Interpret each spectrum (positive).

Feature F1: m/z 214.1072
70.0653 10 C4H8N+
72.0810 7 C4H10N+
86.0964 7 C5H12N+
88.0756 11 C4H10NO+
95.0491 5 C6H7O+
98.0599 100 C5H8NO+
99.0441 5 C5H7O2+
99.0631 7
109.0649 4
116.0707 10 C5H10NO2+
137.0602 3
143.9564 5
151.0754 4
152.0340 3
163.0276 6
170.0813 3
174.0507 5
198.1492 4
Interpretation: The ion is C10H16NO4+. Likely class: Carboxylic acids and derivatives. Estimated probability 0.99. RT 1.2 min.

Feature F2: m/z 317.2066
70.0653 8 C4H8N+
82.0651 7 C5H8N+
84.0807 100 C5H10N+
85.0841 4
86.0964 5 C5H12N+
87.0440 3
98.0963 19 C6H12N+
116.0705 5 C5H10NO2+
127.0392 3
128.0706 62 C6H10NO2+
129.0739 4
130.0864 53 C6H12NO2+
131.0898 3
142.0863 22 C7H12NO2+
147.1129 7 C6H15N2O2+
186.0765 8 C8H12NO4+
203.1028 28 C8H15N2O4+
317.2066 26 C15H29N2O5+ precursor
Interpretation: Likely formula C15H28N2O5 ([M+H]+, ion C15H29N2O5+). Likely class: Carboxylic acids and derivatives. Estimated probability 0.87. RT 1.2 min.

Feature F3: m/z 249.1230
70.0652 9 C4H8N+
85.0648 8 C5H9O+
86.0964 12 C5H12N+
111.0803 10 C7H11O+
130.0654 10 C9H8N+
144.0808 36 C10H10N+
158.0963 90 C11H12N+
159.0995 11
167.1064 9 C10H15O2+
168.0809 23 C12H10N+
172.0757 54 C11H10NO+
188.0705 19 C11H10NO2+
214.0863 55 C13H12NO2+
215.0896 10
231.1125 42 C13H15N2O2+
232.0966 100 C13H14NO3+
233.1001 25
249.1234 11 C13H17N2O3+ precursor
Interpretation: The ion is C13H17N2O3+. Estimated probability 0.94. RT 1.2 min.
Possible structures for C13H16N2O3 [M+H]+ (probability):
2-amino-3-[2-(2-hydroxyethyl)-1H-indol-3-yl]propanoic acid, NC(Cc1c(CCO)[nH]c2ccccc12)C(=O)O: 20%
none of these: 80%

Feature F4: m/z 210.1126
70.0653 7 C4H8N+
80.0497 8 C5H6N+
86.0964 14 C5H12N+
87.0440 14 C4H7O2+
89.0597 6
96.0443 43 C5H6NO+
105.0335 50 C7H5O+
109.0648 8 C7H9O+
122.0968 8 C8H12N+
123.0806 7 C8H11O+
138.0916 18 C8H12NO+
141.1023 8
149.0597 100 C9H9O2+
151.0388 9 C8H7O3+
164.0705 8 C9H10NO2+
187.0085 12
193.9306 12
210.1125 66 C11H16NO3+ precursor
Interpretation: The ion is C11H16NO3+. Estimated probability 0.96. RT 1.3 min.
Possible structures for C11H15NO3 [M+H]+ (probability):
N,N-bis(2-hydroxyethyl)benzamide, O=C(c1ccccc1)N(CCO)CCO: 21%
none of these: 79%

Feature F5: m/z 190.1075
81.0699 18 C6H9+
105.9629 23
109.0647 14 C7H9O+
111.0440 10 C6H7O2+
116.9662 6
127.0755 20 C7H11O2+
128.0193 11
130.0502 7
130.0652 23
137.0599 95 C8H9O2+
138.0632 12
139.9823 10
149.9526 6
155.0702 51 C8H11O3+
167.9770 18
173.0809 100 C8H13O4+
174.0844 8
190.1071 7 C8H16NO4+ precursor
Interpretation: The ion is C8H16NO4+. Estimated probability 1.00. RT 1.4 min.

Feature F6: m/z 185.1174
55.9348 24
79.0543 18 C6H7+
81.0700 18 C6H9+
84.9597 37
85.0284 17 C4H5O2+
85.0648 100 C5H9O+
105.9348 19
107.0855 59 C8H11+
109.0648 77 C7H9O+
114.9564 26
117.9798 32
121.1012 24 C9H13+
123.0803 18 C8H11O+
125.0962 34 C8H13O+
131.0857 26 C10H11+
149.0961 37 C10H13O+
163.9401 31
167.1066 62 C10H15O2+
Interpretation: Likely formula C10H16O3 ([M+H]+, ion C10H17O3+). Estimated probability 0.90. RT 1.5 min.

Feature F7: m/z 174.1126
57.0703 27 C4H9+
72.0446 10 C3H6NO+
81.0700 7 C6H9+
85.0648 30 C5H9O+
90.0549 100 C3H8NO2+
95.0855 7 C7H11+
97.0078 5
97.0647 12 C6H9O+
100.1122 6 C6H14N+
106.9919 13
114.0916 6 C6H12NO+
123.0806 10
125.0027 23
141.0912 32
156.1019 24 C8H14NO2+
156.1385 5
158.0028 8
174.1129 5 C8H16NO3+ precursor
Interpretation: Likely formula C8H15NO3 ([M+H]+, ion C8H16NO3+). Likely class: Carboxylic acids and derivatives. Estimated probability 0.98. RT 1.5 min.

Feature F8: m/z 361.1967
84.0807 8 C5H10N+
86.0965 23 C5H12N+
105.1233 6
116.0705 16 C5H10NO2+
156.8690 6
164.1071 17 C10H14NO+
200.1284 100 C10H18NO3+
201.1317 15
218.1388 15 C10H20NO4+
307.1652 28 C16H23N2O4+
309.1803 8
325.1757 25 C16H25N2O5+
326.1787 9
343.1864 16 C16H27N2O6+
Interpretation: Likely formula C16H28N2O7 ([M+H]+, ion C16H29N2O7+). Likely class: Carboxylic acids and derivatives. Estimated probability 0.96. RT 1.5 min.
